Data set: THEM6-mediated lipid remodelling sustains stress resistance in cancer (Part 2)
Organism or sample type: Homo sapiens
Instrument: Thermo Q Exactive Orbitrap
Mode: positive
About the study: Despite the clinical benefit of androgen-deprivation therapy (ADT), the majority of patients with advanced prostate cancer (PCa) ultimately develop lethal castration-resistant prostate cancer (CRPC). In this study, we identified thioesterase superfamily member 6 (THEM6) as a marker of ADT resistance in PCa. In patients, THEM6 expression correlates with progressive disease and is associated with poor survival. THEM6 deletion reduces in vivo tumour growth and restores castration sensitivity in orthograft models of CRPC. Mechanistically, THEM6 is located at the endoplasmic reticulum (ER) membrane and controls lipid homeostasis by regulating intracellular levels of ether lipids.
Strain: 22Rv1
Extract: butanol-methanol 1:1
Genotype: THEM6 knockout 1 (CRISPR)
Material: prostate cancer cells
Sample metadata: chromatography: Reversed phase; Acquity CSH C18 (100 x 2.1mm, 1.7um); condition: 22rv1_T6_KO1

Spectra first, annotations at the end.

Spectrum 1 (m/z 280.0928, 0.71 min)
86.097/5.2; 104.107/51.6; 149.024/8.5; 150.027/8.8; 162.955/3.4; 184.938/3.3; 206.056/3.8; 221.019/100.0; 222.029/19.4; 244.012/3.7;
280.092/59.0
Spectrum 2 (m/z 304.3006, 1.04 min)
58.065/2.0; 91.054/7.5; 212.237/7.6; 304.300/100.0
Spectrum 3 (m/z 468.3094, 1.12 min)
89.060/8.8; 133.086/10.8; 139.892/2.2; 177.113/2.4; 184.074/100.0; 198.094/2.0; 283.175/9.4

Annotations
1 (280.0928): Glycero-3-phosphocholine, C[N+](C)(C)CCOP(=O)([O-])OCC(O)CO; C8H20NO6P, [M+Na]+. No standard was run. Likely class: Glycerophospholipids.
Candidates for C8H20NO6P [M+Na]+, with the chance of each: Glycero-3-phosphocholine, C[N+](C)(C)CCOP(=O)([O-])OCC(O)CO: 95% | something else: 5%
Annotated peaks: m/z 86.097 C5H12N+ (C3H8NaO6P lost) | m/z 104.107 C5H14NO+ choline | m/z 221.019 C5H11NaO6P+ (C3H9N lost) | m/z 280.092 precursor
2 (304.3006): Benzododecinium, CCCCCCCCCCCC[N+](C)(C)Cc1ccccc1 or a close isomer (C21H38N, [M]+). Likely class: Benzene and substituted derivatives.
Candidates for C21H38N [M]+, with the chance of each: Benzododecinium, CCCCCCCCCCCC[N+](C)(C)Cc1ccccc1: 97% | something else: 3%
Annotated peaks: m/z 58.065 C3H8N+ | m/z 91.054 C7H7+ | m/z 212.237 C14H30N+ (C7H8 lost) | m/z 304.300 precursor
3 (468.3094): The ion is C22H47NO7P+. Likely class: Glycerophospholipids.
Annotated peaks: m/z 89.060 C4H9O2+ | m/z 133.086 C6H13O3+ | m/z 184.074 C5H15NO4P+
